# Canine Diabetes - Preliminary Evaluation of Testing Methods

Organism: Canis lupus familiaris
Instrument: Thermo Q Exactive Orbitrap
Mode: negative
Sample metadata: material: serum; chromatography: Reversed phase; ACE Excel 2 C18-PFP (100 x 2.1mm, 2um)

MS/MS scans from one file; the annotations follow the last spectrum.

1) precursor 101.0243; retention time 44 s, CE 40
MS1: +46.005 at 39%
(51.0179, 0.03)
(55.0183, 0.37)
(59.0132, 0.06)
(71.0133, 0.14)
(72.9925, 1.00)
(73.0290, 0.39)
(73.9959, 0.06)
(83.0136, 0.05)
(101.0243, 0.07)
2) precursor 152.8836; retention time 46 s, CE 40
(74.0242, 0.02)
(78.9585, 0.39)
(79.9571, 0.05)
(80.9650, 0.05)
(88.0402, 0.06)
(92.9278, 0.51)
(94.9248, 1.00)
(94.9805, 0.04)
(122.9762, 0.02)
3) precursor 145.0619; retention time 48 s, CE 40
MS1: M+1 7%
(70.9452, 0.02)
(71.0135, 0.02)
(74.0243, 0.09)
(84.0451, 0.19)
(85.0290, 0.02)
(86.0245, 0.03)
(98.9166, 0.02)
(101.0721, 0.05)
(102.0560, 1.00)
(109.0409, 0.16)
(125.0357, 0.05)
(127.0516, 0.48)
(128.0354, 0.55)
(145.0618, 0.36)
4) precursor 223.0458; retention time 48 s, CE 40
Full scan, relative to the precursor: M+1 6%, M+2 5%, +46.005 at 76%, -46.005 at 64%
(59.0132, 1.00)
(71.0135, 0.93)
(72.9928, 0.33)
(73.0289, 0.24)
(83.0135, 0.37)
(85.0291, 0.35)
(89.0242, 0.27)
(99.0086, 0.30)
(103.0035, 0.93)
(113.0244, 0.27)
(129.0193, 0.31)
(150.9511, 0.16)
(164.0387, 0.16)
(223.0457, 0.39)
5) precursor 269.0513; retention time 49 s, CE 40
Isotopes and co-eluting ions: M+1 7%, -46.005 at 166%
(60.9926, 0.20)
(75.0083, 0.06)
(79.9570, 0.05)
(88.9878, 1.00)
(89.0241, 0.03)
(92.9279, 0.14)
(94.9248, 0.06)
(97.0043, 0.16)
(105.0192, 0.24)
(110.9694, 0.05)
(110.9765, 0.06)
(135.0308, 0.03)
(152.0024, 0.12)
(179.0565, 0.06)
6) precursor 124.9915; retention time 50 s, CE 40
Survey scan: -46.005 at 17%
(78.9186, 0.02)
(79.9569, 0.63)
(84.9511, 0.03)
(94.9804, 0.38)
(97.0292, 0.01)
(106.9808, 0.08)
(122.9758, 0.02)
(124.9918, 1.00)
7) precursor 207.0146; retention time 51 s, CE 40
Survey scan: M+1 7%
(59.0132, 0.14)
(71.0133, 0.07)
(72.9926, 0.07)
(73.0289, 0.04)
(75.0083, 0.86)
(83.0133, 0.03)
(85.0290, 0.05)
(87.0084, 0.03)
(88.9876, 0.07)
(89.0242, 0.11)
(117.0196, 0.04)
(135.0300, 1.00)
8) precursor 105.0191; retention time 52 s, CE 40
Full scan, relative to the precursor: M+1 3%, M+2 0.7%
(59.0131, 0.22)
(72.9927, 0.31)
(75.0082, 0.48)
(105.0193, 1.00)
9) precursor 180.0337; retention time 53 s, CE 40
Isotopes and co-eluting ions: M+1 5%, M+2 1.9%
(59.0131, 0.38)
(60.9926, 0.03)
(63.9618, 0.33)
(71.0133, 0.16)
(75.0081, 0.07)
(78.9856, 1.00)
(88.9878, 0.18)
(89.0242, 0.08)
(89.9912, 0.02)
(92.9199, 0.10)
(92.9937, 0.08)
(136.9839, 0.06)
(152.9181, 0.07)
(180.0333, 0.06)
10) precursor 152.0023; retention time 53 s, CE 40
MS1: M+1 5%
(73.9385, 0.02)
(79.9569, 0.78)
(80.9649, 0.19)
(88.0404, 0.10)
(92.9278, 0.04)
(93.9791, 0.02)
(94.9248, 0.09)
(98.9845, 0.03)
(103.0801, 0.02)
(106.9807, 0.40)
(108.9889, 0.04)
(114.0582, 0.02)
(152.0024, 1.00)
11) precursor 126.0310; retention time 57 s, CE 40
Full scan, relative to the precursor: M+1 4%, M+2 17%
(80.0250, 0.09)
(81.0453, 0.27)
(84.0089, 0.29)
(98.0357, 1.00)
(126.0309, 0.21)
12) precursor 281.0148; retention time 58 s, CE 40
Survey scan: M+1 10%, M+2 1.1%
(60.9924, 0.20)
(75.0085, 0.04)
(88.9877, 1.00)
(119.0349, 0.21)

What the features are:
1 (101.0243): The ion is C4H5O3-.
Peak formulas, by exact mass: m/z 101.0243 C4H5O3- (precursor); m/z 83.0136 C4H3O2- (H2O lost); m/z 73.0290 C3H5O2- (CO lost); m/z 72.9925 C2HO3- (C2H4 lost); m/z 71.0133 C3H3O2- (CH2O lost); m/z 59.0132 C2H3O2- (C2H2O lost); m/z 55.0183 C3H3O- (CH2O2 lost)
2 (152.8836): Unassigned.
3 (145.0619): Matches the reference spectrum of Glutamine. Formula C5H10N2O3, ion [M-H]-, structure NC(=O)CCC(N)C(=O)O.
Peak formulas, by exact mass: m/z 145.0618 C5H9N2O3- (precursor); m/z 128.0354 C5H6NO3- (NH3 lost); m/z 127.0516 C5H7N2O2- (H2O lost); m/z 109.0409 C5H5N2O- (2 H2O lost); m/z 102.0560 C4H8NO2- (HNCO lost); m/z 101.0721 C4H9N2O- (CO2 lost); m/z 86.0245 C3H4NO2- (C2H5NO lost); m/z 85.0290 C4H5O2- (CH4N2O lost); m/z 84.0451 C4H6NO- (CH3NO2 lost); m/z 74.0243 C2H4NO2- glycinate; m/z 71.0135 C3H3O2- (C2H6N2O lost)
4 (223.0458): The ion is C7H11O8-.
Peak formulas, by exact mass: m/z 223.0457 C7H11O8- (precursor); m/z 129.0193 C5H5O4- (C2H6O4 lost); m/z 113.0244 C5H5O3-; m/z 103.0035 C3H3O4-; m/z 99.0086 C4H3O3-; m/z 89.0242 C3H5O3-; m/z 85.0291 C4H5O2-; m/z 83.0135 C4H3O2-; m/z 73.0289 C3H5O2-; m/z 72.9928 C2HO3-; m/z 71.0135 C3H3O2-; m/z 59.0132 C2H3O2-
5 (269.0513): The ion is C8H13O10-.
Peak formulas, by exact mass: m/z 179.0565 C6H11O6- (C2H2O4 lost); m/z 105.0192 C3H5O4-; m/z 88.9878 C2HO4-; m/z 75.0083 C2H3O3-; m/z 60.9926 CHO3-
6 (124.9915): The ion is C2H5O4S-. Estimated probability 1.00.
Peak formulas, by exact mass: m/z 124.9918 C2H5O4S- (precursor); m/z 106.9808 C2H3O3S- (H2O lost); m/z 94.9804 CH3O3S- (CH2O lost)
7 (207.0146): C6H7O8-; most likely C6H8O8 as [M-H]-. No structure assigned.
Possible structures for C6H8O8 [M-H]- (probability): 37% 3,4-dihydroxy-2-oxalooxybutanoic acid, O=C(O)C(=O)OC(C(=O)O)C(O)CO; 7% 2,3-dihydroxy-4-oxalooxybutanoic acid, O=C(O)C(=O)OCC(O)C(O)C(=O)O (in silico); 3% 2,4-dihydroxy-3-oxalooxybutanoic acid, O=C(O)C(=O)OC(CO)C(O)C(=O)O (in silico); 53% none of these
Peak formulas, by exact mass: m/z 135.0300 C4H7O5- (C2O3 lost); m/z 117.0196 C4H5O4- (C2H2O4 lost); m/z 89.0242 C3H5O3-; m/z 88.9876 C2HO4-; m/z 85.0290 C4H5O2-; m/z 75.0083 C2H3O3-; m/z 72.9926 C2HO3-; m/z 71.0133 C3H3O2-; m/z 59.0132 C2H3O2-
8 (105.0191): The ion is C3H5O4-. Estimated probability 1.00.
Peak formulas, by exact mass: m/z 105.0193 C3H5O4- (precursor); m/z 75.0082 C2H3O3- (CH2O lost); m/z 72.9927 C2HO3- (CH4O lost); m/z 59.0131 C2H3O2- (CH2O2 lost)
9 (180.0337): C5H10NO4S-; most likely C5H11NO4S as [M-H]-. No structure assigned. Estimated probability 0.98.
Possible structures for C5H11NO4S [M-H]- (probability): 29% methionine sulfone, CS(=O)(=O)CCC(N)C(=O)O; 71% none of these
Peak formulas, by exact mass: m/z 180.0333 C5H10NO4S- (precursor); m/z 89.0242 C3H5O3- (C2H5NOS lost); m/z 88.9878 C2HO4- (C3H9NS lost); m/z 78.9856 CH3O2S-; m/z 75.0081 C2H3O3-; m/z 71.0133 C3H3O2-; m/z 59.0131 C2H3O2-
10 (152.0023): The ion is C3H6NO4S-. Estimated probability 1.00.
Peak formulas, by exact mass: m/z 152.0024 C3H6NO4S- (precursor); m/z 106.9807 C2H3O3S- (CH3NO lost); m/z 88.0404 C3H6NO2- (O2S lost); m/z 80.9649 HO3S- (C3H5NO lost)
11 (126.0310): The ion is C4H4N3O2-. Estimated probability 1.00.
Peak formulas, by exact mass: m/z 126.0309 C4H4N3O2- (precursor); m/z 98.0357 C3H4N3O- (CO lost); m/z 84.0089 C3H2NO2- (CH2N2 lost); m/z 80.0250 C3H2N3- (CH2O2 lost)
12 (281.0148): Level 4: C8H10O11 | [M-H]-.
Peak formulas, by exact mass: m/z 119.0349 C4H7O4-; m/z 88.9877 C2HO4-; m/z 75.0085 C2H3O3-; m/z 60.9924 CHO3-
